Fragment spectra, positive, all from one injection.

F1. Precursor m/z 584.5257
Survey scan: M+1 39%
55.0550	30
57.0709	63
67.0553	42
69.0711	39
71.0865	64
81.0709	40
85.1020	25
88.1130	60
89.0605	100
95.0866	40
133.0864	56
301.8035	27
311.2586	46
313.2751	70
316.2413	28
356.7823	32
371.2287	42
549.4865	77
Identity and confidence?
Ion formula C35H70NO5+; adduct and structure open. Confidence 1.00. RT 12.6 min. Energy setting: 40.
Annotated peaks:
  316.2413 C21H32O2+•
  313.2751 C19H37O3+
  95.0866 C7H11+
  85.1020 C6H13+
  81.0709 C6H9+
  71.0865 C5H11+
  69.0711 C5H9+
  67.0553 C5H7+
  57.0709 C4H9+
  55.0550 C4H7+

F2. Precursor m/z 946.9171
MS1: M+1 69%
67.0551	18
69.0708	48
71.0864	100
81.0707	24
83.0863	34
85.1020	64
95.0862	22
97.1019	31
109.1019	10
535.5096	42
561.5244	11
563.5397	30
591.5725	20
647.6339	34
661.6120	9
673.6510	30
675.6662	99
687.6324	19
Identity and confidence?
Ion formula probably C61H120NO5+. RT 12.1 min. Energy setting: 40.
Annotated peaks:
  109.1019 C8H13+
  97.1019 C7H13+
  95.0862 C7H11+
  85.1020 C6H13+
  83.0863 C6H11+
  81.0707 C6H9+
  71.0864 C5H11+
  69.0708 C5H9+
  67.0551 C5H7+

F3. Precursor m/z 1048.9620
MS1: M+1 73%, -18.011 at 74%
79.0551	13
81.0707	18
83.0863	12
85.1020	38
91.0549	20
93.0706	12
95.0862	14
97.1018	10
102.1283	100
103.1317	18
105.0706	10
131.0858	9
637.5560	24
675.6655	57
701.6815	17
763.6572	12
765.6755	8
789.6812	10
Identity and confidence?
Ion formula C69H126NO5+; adduct and structure open. Likely class: Glycerolipids. Confidence 0.93. RT 12.1 min. Energy setting: 40.
Annotated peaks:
  131.0858 C10H11+
  105.0706 C8H9+
  97.1018 C7H13+
  95.0862 C7H11+
  93.0706 C7H9+
  91.0549 C7H7+
  85.1020 C6H13+
  83.0863 C6H11+
  81.0707 C6H9+
  79.0551 C6H7+

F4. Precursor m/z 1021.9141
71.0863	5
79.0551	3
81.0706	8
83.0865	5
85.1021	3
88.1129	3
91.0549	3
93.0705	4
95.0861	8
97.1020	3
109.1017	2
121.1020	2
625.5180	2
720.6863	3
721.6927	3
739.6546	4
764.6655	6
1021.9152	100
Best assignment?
Ion formula probably C65H122NaO6+. RT 12.2 min. Energy setting: 40.
Annotated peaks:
  1021.9152 precursor
  721.6927 C50H89O2+
  121.1020 C9H13+
  109.1017 C8H13+
  97.1020 C7H13+
  95.0861 C7H11+
  93.0705 C7H9+
  91.0549 C7H7+
  85.1021 C6H13+
  83.0865 C6H11+
  81.0706 C6H9+
  79.0551 C6H7+
  71.0863 C5H11+

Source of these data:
Sample origin: Homo sapiens; Rickettsia parkeri
Mass spectrometer: Thermo Q Exactive HF hybrid Orbitrap
Time: 4 days
Strain: A549
Treatment: Rickettsia parkeri infection
Material: A549 cells
Project: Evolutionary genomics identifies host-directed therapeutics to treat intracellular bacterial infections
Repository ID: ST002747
